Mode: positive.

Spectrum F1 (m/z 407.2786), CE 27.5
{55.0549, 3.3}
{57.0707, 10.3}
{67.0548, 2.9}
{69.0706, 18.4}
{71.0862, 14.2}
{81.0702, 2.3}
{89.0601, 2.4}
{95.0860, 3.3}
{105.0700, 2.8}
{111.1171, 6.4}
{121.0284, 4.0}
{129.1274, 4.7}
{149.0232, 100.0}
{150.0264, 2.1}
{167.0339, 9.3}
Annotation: Ion C24H39O5+, likely [M+H]+ of C24H38O5; structure open. Likely class: Benzene and substituted derivatives. Confidence 0.96.
Peak formulas, by exact mass: 167.0339 C8H7O4+ | 149.0232 C8H5O3+ | 129.1274 C8H17O+ | 121.0284 C7H5O2+ | 111.1171 C8H15+ | 71.0862 C5H11+ | 69.0706 C5H9+ | 57.0707 C4H9+

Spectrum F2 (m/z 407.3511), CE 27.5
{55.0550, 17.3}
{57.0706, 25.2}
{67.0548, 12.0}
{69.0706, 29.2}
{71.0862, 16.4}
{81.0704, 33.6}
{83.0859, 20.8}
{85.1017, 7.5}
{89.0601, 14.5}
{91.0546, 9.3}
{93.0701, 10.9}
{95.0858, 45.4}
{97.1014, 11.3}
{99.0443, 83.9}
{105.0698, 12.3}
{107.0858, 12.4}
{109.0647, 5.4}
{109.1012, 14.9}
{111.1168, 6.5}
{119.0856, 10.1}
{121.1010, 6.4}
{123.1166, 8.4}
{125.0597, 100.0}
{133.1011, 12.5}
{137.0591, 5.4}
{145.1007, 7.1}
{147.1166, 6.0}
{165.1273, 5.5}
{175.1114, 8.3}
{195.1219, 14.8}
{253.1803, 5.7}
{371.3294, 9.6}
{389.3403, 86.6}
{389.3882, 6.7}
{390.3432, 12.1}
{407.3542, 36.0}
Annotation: The ion is C26H47O3+. Confidence 0.99.
Peak formulas, by exact mass: 407.3542 C26H47O3+ (precursor) | 389.3403 C26H45O2+ (loss of H2O) | 253.1803 C15H25O3+ (loss of C11H22) | 175.1114 C12H15O+ | 165.1273 C11H17O+ | 147.1166 C11H15+ | 145.1007 C11H13+ | 137.0591 C8H9O2+ | 133.1011 C10H13+ | 125.0597 C7H9O2+ | 123.1166 C9H15+ | 121.1010 C9H13+ | 119.0856 C9H11+ | 111.1168 C8H15+ | 109.1012 C8H13+ | 109.0647 C7H9O+ | 107.0858 C8H11+ | 105.0698 C8H9+ | 99.0443 C5H7O2+ | 97.1014 C7H13+ | 95.0858 C7H11+ | 93.0701 C7H9+ | 91.0546 C7H7+ | 85.1017 C6H13+ | 83.0859 C6H11+ | 81.0704 C6H9+ | 71.0862 C5H11+ | 69.0706 C5H9+ | 67.0548 C5H7+ | 57.0706 C4H9+ | 55.0550 C4H7+

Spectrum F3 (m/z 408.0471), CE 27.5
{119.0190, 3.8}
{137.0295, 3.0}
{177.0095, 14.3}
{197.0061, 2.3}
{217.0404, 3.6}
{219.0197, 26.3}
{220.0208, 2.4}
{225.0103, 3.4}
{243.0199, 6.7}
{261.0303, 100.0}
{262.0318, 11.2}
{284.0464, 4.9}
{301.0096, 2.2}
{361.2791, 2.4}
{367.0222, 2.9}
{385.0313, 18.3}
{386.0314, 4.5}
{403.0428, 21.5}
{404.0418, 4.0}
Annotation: No confident match or formula.

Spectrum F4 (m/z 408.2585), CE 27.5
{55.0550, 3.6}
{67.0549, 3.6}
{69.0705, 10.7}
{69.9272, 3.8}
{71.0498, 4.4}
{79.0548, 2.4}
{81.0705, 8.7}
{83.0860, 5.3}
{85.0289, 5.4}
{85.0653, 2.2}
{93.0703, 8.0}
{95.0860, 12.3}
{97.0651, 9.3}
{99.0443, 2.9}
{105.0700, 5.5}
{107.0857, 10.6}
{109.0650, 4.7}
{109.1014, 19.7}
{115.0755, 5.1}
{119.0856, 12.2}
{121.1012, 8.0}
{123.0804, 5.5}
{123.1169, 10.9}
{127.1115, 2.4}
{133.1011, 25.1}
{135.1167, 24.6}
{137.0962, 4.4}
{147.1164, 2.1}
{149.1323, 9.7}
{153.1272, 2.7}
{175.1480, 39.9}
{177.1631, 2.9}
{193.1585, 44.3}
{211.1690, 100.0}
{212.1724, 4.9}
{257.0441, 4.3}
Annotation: Level 3: related to the [M+NH4]+ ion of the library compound, CC(=O)CCC1=C(C)C(OC2OC(CO)C(O)C(O)C2O)C(O)CC1(C)C, with +H2 (+2.0157 Da). Likely C19H34O8, observed as [M+NH4]+. The scaffold is a hypothesis.
Peak formulas, by exact mass: 211.1690 C13H23O2+ (loss of C6H15NO6) | 193.1585 C13H21O+ | 175.1480 C13H19+ | 153.1272 C10H17O+ | 149.1323 C11H17+ | 147.1164 C11H15+ | 137.0962 C9H13O+ | 135.1167 C10H15+ | 133.1011 C10H13+ | 123.1169 C9H15+ | 123.0804 C8H11O+ | 121.1012 C9H13+ | 119.0856 C9H11+ | 109.1014 C8H13+ | 109.0650 C7H9O+ | 107.0857 C8H11+ | 105.0700 C8H9+ | 99.0443 C5H7O2+ | 97.0651 C6H9O+ | 95.0860 C7H11+ | 93.0703 C7H9+ | 85.0653 C5H9O+ | 85.0289 C4H5O2+ | 83.0860 C6H11+ | 81.0705 C6H9+ | 79.0548 C6H7+ | 71.0498 C4H7O+ | 69.0705 C5H9+ | 67.0549 C5H7+ | 55.0550 C4H7+

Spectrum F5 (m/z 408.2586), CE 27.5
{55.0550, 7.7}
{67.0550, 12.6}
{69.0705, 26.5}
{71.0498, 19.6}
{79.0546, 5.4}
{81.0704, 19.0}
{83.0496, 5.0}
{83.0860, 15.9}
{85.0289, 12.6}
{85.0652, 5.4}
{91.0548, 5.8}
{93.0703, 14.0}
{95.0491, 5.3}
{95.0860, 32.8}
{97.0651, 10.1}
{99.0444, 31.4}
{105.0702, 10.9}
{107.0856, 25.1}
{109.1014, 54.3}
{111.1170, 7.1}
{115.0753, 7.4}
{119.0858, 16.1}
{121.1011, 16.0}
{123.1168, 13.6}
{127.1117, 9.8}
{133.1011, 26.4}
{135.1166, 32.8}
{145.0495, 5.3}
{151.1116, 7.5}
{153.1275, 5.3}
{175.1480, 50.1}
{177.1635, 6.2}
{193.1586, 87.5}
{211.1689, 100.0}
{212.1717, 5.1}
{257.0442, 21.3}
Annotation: Level 3: related to the [M+NH4]+ ion of a known compound, CC(=O)CCC1=C(C)C(OC2OC(CO)C(O)C(O)C2O)C(O)CC1(C)C, with +H2 (+2.0157 Da). So [M+NH4]+ of C19H34O8. The formula is firmer than the structure.
Peak formulas, by exact mass: 211.1689 C13H23O2+ (loss of C6H15NO6) | 193.1586 C13H21O+ | 175.1480 C13H19+ | 153.1275 C10H17O+ | 151.1116 C10H15O+ | 145.0495 C6H9O4+ | 135.1166 C10H15+ | 133.1011 C10H13+ | 123.1168 C9H15+ | 121.1011 C9H13+ | 119.0858 C9H11+ | 111.1170 C8H15+ | 109.1014 C8H13+ | 107.0856 C8H11+ | 105.0702 C8H9+ | 99.0444 C5H7O2+ | 97.0651 C6H9O+ | 95.0860 C7H11+ | 95.0491 C6H7O+ | 93.0703 C7H9+ | 91.0548 C7H7+ | 85.0652 C5H9O+ | 85.0289 C4H5O2+ | 83.0860 C6H11+ | 83.0496 C5H7O+ | 81.0704 C6H9+ | 79.0546 C6H7+ | 71.0498 C4H7O+ | 69.0705 C5H9+ | 67.0550 C5H7+ | 55.0550 C4H7+

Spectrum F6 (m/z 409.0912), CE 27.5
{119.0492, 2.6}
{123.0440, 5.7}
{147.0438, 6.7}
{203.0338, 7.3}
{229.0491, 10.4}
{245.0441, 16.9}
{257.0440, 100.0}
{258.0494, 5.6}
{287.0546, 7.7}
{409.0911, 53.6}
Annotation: The ion is C22H17O8+. Likely class: Flavonoids. Confidence 0.99.
Peak formulas, by exact mass: 409.0911 C22H17O8+ (precursor) | 287.0546 C15H11O6+ (loss of C7H6O2) | 257.0440 C14H9O5+ (loss of C8H8O3) | 245.0441 C13H9O5+ (loss of C9H8O3) | 229.0491 C13H9O4+ (loss of C9H8O4) | 203.0338 C11H7O4+ | 147.0438 C9H7O2+ | 123.0440 C7H7O2+

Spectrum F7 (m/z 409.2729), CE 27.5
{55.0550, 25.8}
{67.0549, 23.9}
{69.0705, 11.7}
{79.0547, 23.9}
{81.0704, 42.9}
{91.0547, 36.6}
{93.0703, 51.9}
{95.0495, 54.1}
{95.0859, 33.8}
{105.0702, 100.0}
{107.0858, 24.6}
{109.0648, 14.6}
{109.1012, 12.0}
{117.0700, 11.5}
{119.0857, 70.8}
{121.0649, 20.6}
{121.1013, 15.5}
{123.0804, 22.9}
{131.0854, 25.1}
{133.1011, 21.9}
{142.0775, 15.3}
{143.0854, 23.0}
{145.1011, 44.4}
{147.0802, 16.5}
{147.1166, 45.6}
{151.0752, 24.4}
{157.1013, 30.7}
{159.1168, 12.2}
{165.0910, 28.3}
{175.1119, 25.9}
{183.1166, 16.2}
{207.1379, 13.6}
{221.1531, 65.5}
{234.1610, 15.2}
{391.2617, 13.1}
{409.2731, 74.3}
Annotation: The ion is C27H37O3+. Confidence 0.99.
Peak formulas, by exact mass: 409.2731 C27H37O3+ (precursor) | 234.1610 C15H22O2+• | 221.1531 C14H21O2+ (loss of C13H16O) | 207.1379 C13H19O2+ | 183.1166 C14H15+ | 175.1119 C12H15O+ | 165.0910 C10H13O2+ | 159.1168 C12H15+ | 157.1013 C12H13+ | 151.0752 C9H11O2+ | 147.1166 C11H15+ | 147.0802 C10H11O+ | 145.1011 C11H13+ | 143.0854 C11H11+ | 142.0775 C11H10+• | 133.1011 C10H13+ | 131.0854 C10H11+ | 123.0804 C8H11O+ | 121.1013 C9H13+ | 121.0649 C8H9O+ | 119.0857 C9H11+ | 117.0700 C9H9+ | 109.1012 C8H13+ | 109.0648 C7H9O+ | 107.0858 C8H11+ | 105.0702 C8H9+ | 95.0859 C7H11+ | 95.0495 C6H7O+ | 93.0703 C7H9+ | 91.0547 C7H7+ | 81.0704 C6H9+ | 79.0547 C6H7+ | 69.0705 C5H9+ | 67.0549 C5H7+ | 55.0550 C4H7+

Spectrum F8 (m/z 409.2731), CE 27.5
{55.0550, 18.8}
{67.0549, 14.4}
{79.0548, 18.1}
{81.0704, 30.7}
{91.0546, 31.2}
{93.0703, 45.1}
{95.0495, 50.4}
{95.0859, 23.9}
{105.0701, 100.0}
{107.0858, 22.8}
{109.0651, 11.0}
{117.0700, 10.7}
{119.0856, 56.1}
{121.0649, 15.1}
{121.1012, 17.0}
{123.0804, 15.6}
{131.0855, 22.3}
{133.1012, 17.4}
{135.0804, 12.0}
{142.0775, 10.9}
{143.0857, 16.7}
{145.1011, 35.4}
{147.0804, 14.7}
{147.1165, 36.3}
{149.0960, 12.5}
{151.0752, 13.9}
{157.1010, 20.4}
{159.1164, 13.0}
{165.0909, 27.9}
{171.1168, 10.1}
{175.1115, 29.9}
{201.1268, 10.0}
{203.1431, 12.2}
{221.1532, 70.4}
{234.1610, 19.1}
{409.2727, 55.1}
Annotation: The ion is C27H37O3+. Confidence 0.99.
Peak formulas, by exact mass: 409.2727 C27H37O3+ (precursor) | 234.1610 C15H22O2+• | 221.1532 C14H21O2+ (loss of C13H16O) | 203.1431 C14H19O+ | 201.1268 C14H17O+ | 175.1115 C12H15O+ | 171.1168 C13H15+ | 165.0909 C10H13O2+ | 159.1164 C12H15+ | 157.1010 C12H13+ | 151.0752 C9H11O2+ | 149.0960 C10H13O+ | 147.1165 C11H15+ | 147.0804 C10H11O+ | 145.1011 C11H13+ | 143.0857 C11H11+ | 142.0775 C11H10+• | 135.0804 C9H11O+ | 133.1012 C10H13+ | 131.0855 C10H11+ | 123.0804 C8H11O+ | 121.1012 C9H13+ | 121.0649 C8H9O+ | 119.0856 C9H11+ | 117.0700 C9H9+ | 109.0651 C7H9O+ | 107.0858 C8H11+ | 105.0701 C8H9+ | 95.0859 C7H11+ | 95.0495 C6H7O+ | 93.0703 C7H9+ | 91.0546 C7H7+ | 81.0704 C6H9+ | 79.0548 C6H7+ | 67.0549 C5H7+ | 55.0550 C4H7+

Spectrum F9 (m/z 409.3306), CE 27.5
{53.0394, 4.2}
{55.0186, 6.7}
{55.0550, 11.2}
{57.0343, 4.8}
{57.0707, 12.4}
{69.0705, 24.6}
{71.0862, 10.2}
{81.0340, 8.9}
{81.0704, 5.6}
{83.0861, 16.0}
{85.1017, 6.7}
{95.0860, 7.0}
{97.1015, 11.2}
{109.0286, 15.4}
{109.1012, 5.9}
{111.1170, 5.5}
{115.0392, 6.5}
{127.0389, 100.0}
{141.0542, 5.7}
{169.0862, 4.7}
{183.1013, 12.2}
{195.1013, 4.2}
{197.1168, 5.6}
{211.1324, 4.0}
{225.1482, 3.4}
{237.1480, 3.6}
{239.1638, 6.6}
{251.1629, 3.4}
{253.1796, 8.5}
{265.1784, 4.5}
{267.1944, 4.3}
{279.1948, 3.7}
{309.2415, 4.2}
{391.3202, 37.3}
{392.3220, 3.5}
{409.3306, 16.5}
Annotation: The ion is C25H45O4+. Confidence 0.97.
Peak formulas, by exact mass: 409.3306 C25H45O4+ (precursor) | 391.3202 C25H43O3+ (loss of H2O) | 309.2415 C19H33O3+ (loss of C6H12O) | 253.1796 C15H25O3+ (loss of C10H20O) | 239.1638 C14H23O3+ (loss of C11H22O) | 211.1324 C12H19O3+ (loss of C13H26O) | 197.1168 C11H17O3+ | 195.1013 C11H15O3+ | 183.1013 C10H15O3+ | 169.0862 C9H13O3+ | 141.0542 C7H9O3+ | 127.0389 C6H7O3+ | 115.0392 C5H7O3+ | 111.1170 C8H15+ | 109.1012 C8H13+ | 109.0286 C6H5O2+ | 97.1015 C7H13+ | 95.0860 C7H11+ | 85.1017 C6H13+ | 83.0861 C6H11+ | 81.0704 C6H9+ | 81.0340 C5H5O+ | 71.0862 C5H11+ | 69.0705 C5H9+ | 57.0707 C4H9+ | 57.0343 C3H5O+ | 55.0550 C4H7+ | 55.0186 C3H3O+ | 53.0394 C4H5+

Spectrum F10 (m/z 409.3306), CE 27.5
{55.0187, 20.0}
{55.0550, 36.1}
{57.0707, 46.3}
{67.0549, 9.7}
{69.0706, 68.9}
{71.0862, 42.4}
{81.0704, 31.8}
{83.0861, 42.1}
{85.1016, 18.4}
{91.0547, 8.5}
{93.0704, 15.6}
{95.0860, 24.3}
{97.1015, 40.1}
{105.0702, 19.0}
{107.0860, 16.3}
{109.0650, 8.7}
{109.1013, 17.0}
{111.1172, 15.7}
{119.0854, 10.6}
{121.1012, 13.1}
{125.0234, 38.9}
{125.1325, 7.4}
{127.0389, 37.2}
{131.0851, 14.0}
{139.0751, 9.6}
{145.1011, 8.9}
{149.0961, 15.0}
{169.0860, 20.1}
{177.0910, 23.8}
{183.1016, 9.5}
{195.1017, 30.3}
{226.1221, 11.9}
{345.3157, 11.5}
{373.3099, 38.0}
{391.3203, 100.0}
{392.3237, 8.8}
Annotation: The ion is C25H45O4+. Confidence 0.98.
Chance of each structure for C25H44O4 [M+H]+: CCC(C)CC(C)CC(C)CC(C)C=C(C)C=C(C)CC(C)C(C(=O)O)C(=O)O 0.05 | 3-prop-2-enoxycarbonylhenicos-5-enoic acid, C=CCOC(=O)C(CC=CCCCCCCCCCCCCCCC)CC(=O)O 0.05 | something else 0.90
Peak formulas, by exact mass: 391.3203 C25H43O3+ (loss of H2O) | 373.3099 C25H41O2+ (loss of 2 H2O) | 345.3157 C24H41O+ (loss of CH2O2 + H2O) | 195.1017 C11H15O3+ | 183.1016 C10H15O3+ | 177.0910 C11H13O2+ | 169.0860 C9H13O3+ | 149.0961 C10H13O+ | 145.1011 C11H13+ | 139.0751 C8H11O2+ | 131.0851 C10H11+ | 127.0389 C6H7O3+ | 125.1325 C9H17+ | 125.0234 C6H5O3+ | 121.1012 C9H13+ | 119.0854 C9H11+ | 111.1172 C8H15+ | 109.1013 C8H13+ | 109.0650 C7H9O+ | 107.0860 C8H11+ | 105.0702 C8H9+ | 97.1015 C7H13+ | 95.0860 C7H11+ | 93.0704 C7H9+ | 91.0547 C7H7+ | 85.1016 C6H13+ | 83.0861 C6H11+ | 81.0704 C6H9+ | 71.0862 C5H11+ | 69.0706 C5H9+ | 67.0549 C5H7+ | 57.0707 C4H9+ | 55.0550 C4H7+ | 55.0187 C3H3O+

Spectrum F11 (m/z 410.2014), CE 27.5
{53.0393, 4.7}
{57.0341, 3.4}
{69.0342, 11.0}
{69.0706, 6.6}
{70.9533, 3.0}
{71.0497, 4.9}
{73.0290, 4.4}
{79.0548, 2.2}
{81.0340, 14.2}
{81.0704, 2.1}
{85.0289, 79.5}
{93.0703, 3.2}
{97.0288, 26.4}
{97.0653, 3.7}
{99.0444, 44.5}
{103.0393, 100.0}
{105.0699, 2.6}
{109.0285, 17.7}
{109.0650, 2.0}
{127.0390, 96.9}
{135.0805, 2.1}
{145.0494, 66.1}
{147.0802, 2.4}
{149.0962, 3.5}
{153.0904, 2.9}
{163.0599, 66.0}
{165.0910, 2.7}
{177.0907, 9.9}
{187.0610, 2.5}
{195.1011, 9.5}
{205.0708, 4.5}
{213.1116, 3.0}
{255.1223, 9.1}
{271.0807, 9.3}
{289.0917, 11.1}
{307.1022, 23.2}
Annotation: Ion C17H32NO10+, likely [M+NH4]+ of C17H28O10; structure open. Likely class: Saccharolipids. Confidence 0.99.
Chance of each structure for C17H28O10 [M+NH4]+: C=C(C)CCOC1OC(COC(=O)CC(C)(O)CC(=O)O)C(O)C(O)C1O (in silico) 0.17 | something else 0.83
Peak formulas, by exact mass: 307.1022 C12H19O9+ (loss of C5H13NO) | 205.0708 C8H13O6+ | 195.1011 C11H15O3+ | 177.0907 C11H13O2+ | 163.0599 C6H11O5+ | 145.0494 C6H9O4+ | 127.0390 C6H7O3+ | 109.0285 C6H5O2+ | 103.0393 C4H7O3+ | 99.0444 C5H7O2+ | 97.0288 C5H5O2+ | 85.0289 C4H5O2+ | 81.0340 C5H5O+ | 73.0290 C3H5O2+ | 71.0497 C4H7O+ | 69.0706 C5H9+ | 69.0342 C4H5O+ | 53.0393 C4H5+

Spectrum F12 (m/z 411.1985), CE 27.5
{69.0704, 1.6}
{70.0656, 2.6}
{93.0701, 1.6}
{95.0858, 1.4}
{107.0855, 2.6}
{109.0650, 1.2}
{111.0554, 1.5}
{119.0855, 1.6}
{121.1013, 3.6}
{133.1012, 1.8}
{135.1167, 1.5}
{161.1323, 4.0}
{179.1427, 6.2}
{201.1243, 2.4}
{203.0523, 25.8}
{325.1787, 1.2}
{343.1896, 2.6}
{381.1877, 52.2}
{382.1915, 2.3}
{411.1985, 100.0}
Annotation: Ion C19H32NaO8+, likely [M+Na]+ of C19H32O8; structure open. Confidence 0.94.
Peak formulas, by exact mass: 411.1985 C19H32NaO8+ (precursor) | 381.1877 C18H30NaO7+ (loss of CH2O) | 203.0523 C6H12NaO6+ | 201.1243 C12H18NaO+ | 179.1427 C12H19O+ | 161.1323 C12H17+ | 121.1013 C9H13+ | 107.0855 C8H11+

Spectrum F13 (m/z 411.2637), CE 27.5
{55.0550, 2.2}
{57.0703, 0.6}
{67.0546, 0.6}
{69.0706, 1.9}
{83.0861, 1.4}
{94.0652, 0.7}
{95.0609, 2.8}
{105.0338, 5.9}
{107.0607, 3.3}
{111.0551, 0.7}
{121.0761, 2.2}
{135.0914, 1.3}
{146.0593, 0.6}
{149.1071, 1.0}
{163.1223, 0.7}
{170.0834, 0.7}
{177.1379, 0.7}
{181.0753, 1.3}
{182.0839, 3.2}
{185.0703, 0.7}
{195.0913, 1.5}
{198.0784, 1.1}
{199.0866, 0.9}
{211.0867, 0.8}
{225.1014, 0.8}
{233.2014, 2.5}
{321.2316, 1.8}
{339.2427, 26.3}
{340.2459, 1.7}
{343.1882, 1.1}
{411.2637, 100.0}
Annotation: The ion is C25H35N2O3+. Confidence 0.95.
Peak formulas, by exact mass: 411.2637 C25H35N2O3+ (precursor) | 339.2427 C22H31N2O+ (loss of C3H4O2) | 321.2316 C22H29N2+ (loss of C3H6O3) | 233.2014 C15H25N2+ (loss of C10H10O3) | 195.0913 C13H11N2+ | 182.0839 C12H10N2+• | 181.0753 C12H9N2+ | 135.0914 C8H11N2+ | 121.0761 C7H9N2+ | 107.0607 C6H7N2+ | 105.0338 C7H5O+ | 95.0609 C5H7N2+ | 83.0861 C6H11+ | 69.0706 C5H9+ | 55.0550 C4H7+

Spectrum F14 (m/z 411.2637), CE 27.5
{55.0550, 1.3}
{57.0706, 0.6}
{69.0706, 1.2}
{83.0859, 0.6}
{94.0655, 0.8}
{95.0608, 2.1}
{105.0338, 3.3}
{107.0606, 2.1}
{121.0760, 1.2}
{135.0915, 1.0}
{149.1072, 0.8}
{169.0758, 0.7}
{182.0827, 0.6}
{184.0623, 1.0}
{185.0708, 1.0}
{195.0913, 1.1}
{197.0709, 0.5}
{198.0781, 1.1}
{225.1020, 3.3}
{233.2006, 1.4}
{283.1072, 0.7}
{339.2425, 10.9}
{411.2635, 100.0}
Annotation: The ion is C25H35N2O3+. Confidence 0.95.
Peak formulas, by exact mass: 411.2635 C25H35N2O3+ (precursor) | 339.2425 C22H31N2O+ (loss of C3H4O2) | 283.1072 C16H15N2O3+ (loss of C9H20) | 233.2006 C15H25N2+ (loss of C10H10O3) | 225.1020 C14H13N2O+ (loss of C11H22O2) | 198.0781 C12H10N2O+• | 197.0709 C12H9N2O+ | 195.0913 C13H11N2+ | 185.0708 C11H9N2O+ | 169.0758 C11H9N2+ | 149.1072 C9H13N2+ | 135.0915 C8H11N2+ | 121.0760 C7H9N2+ | 107.0606 C6H7N2+ | 105.0338 C7H5O+ | 95.0608 C5H7N2+ | 94.0655 C6H8N+ | 83.0859 C6H11+ | 69.0706 C5H9+ | 57.0706 C4H9+ | 55.0550 C4H7+

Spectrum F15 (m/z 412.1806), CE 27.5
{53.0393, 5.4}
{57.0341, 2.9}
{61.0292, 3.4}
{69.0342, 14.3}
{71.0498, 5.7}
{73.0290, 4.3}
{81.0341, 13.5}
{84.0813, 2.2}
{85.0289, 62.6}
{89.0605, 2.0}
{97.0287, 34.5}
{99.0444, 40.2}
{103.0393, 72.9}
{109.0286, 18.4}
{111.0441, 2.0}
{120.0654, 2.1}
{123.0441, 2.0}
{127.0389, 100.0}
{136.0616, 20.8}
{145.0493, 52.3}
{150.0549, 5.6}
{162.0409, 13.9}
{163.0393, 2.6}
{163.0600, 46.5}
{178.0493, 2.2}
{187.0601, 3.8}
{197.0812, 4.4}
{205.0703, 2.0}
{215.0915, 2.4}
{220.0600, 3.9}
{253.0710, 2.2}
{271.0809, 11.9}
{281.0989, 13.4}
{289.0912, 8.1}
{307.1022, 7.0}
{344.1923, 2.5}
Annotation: Ion C16H30NO11+, likely [M+NH4]+ of C16H26O11; structure open. Confidence 0.99.
Peak formulas, by exact mass: 307.1022 C12H19O9+ (loss of C4H11NO2) | 197.0812 C10H13O4+ | 163.0600 C6H11O5+ | 150.0549 C8H8NO2+ | 145.0493 C6H9O4+ | 127.0389 C6H7O3+ | 109.0286 C6H5O2+ | 103.0393 C4H7O3+ | 99.0444 C5H7O2+ | 97.0287 C5H5O2+ | 85.0289 C4H5O2+ | 81.0341 C5H5O+ | 73.0290 C3H5O2+ | 71.0498 C4H7O+ | 69.0342 C4H5O+ | 53.0393 C4H5+

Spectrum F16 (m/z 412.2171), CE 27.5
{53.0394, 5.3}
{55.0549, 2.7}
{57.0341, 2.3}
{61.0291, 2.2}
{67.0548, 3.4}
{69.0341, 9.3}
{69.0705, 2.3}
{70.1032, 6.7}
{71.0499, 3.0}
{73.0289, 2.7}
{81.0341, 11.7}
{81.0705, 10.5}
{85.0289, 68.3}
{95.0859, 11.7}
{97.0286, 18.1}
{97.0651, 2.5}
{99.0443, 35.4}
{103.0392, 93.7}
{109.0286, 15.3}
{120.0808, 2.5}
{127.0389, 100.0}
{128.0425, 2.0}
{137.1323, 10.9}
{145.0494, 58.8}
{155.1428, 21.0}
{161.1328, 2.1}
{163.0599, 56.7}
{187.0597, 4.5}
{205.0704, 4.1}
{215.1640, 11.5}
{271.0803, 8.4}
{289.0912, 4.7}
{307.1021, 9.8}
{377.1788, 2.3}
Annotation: Ion C17H34NO10+, likely [M+NH4]+ of C17H30O10; structure open. Likely class: Saccharolipids. Confidence 0.98.
Chance of each structure for C17H30O10 [M+NH4]+: CCCC(C)OC1OC(COC(=O)CC(C)(O)CC(=O)O)C(O)C(O)C1O 0.24 | CC(C)CCOC1OC(COC(=O)CC(C)(O)CC(=O)O)C(O)C(O)C1O (in silico) 0.03 | something else 0.73
Peak formulas, by exact mass: 215.1640 C12H23O3+ (loss of C5H11NO7) | 205.0704 C8H13O6+ | 187.0597 C8H11O5+ | 163.0599 C6H11O5+ | 155.1428 C10H19O+ | 145.0494 C6H9O4+ | 137.1323 C10H17+ | 127.0389 C6H7O3+ | 109.0286 C6H5O2+ | 103.0392 C4H7O3+ | 99.0443 C5H7O2+ | 97.0286 C5H5O2+ | 95.0859 C7H11+ | 85.0289 C4H5O2+ | 81.0705 C6H9+ | 81.0341 C5H5O+ | 69.0341 C4H5O+ | 53.0394 C4H5+

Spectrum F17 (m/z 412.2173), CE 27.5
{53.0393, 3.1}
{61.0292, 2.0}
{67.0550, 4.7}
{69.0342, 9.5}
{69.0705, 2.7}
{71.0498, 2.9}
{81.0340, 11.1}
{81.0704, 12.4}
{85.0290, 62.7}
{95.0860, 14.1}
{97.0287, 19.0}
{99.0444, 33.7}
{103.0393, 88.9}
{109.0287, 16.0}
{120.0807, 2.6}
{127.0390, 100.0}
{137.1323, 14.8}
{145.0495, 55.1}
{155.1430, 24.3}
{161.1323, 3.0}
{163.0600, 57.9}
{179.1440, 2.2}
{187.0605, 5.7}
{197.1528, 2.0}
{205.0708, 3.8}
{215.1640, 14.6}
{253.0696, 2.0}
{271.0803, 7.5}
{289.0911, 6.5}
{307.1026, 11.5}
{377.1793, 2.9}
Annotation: Ion C17H34NO10+, likely [M+NH4]+ of C17H30O10; structure open. Likely class: Saccharolipids. Confidence 0.97.
Chance of each structure for C17H30O10 [M+NH4]+: CCCC(C)OC1OC(COC(=O)CC(C)(O)CC(=O)O)C(O)C(O)C1O 0.24 | CC(C)CCOC1OC(COC(=O)CC(C)(O)CC(=O)O)C(O)C(O)C1O (in silico) 0.03 | something else 0.73
Peak formulas, by exact mass: 215.1640 C12H23O3+ (loss of C5H11NO7) | 187.0605 C8H11O5+ | 163.0600 C6H11O5+ | 155.1430 C10H19O+ | 145.0495 C6H9O4+ | 137.1323 C10H17+ | 127.0390 C6H7O3+ | 109.0287 C6H5O2+ | 103.0393 C4H7O3+ | 99.0444 C5H7O2+ | 97.0287 C5H5O2+ | 95.0860 C7H11+ | 85.0290 C4H5O2+ | 81.0704 C6H9+ | 81.0340 C5H5O+ | 69.0342 C4H5O+ | 67.0550 C5H7+

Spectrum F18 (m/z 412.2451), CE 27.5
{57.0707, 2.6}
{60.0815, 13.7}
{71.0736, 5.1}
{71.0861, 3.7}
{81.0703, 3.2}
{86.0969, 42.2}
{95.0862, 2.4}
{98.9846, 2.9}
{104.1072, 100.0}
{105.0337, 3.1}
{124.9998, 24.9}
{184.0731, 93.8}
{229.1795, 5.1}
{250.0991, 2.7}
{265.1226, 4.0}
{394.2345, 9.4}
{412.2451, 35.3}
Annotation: Lipid: LPC 10:0 (C18H38NO7P, [M+H]+).
Peak formulas, by exact mass: 412.2451 C18H39NO7P+ (precursor) | 394.2345 C18H37NO6P+ (loss of H2O) | 229.1795 C13H25O3+ (loss of C5H14NO4P) | 184.0731 C5H15NO4P+ | 124.9998 C2H6O4P+ | 104.1072 C5H14NO+ | 86.0969 C5H12N+ | 60.0815 C3H10N+

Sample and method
Source given for the study: Houttuynia cordata
Mass spectrometer: Q Exactive
Project: Reference metabolome of Houttuynia cordata, several tissues, redundant spectra removed
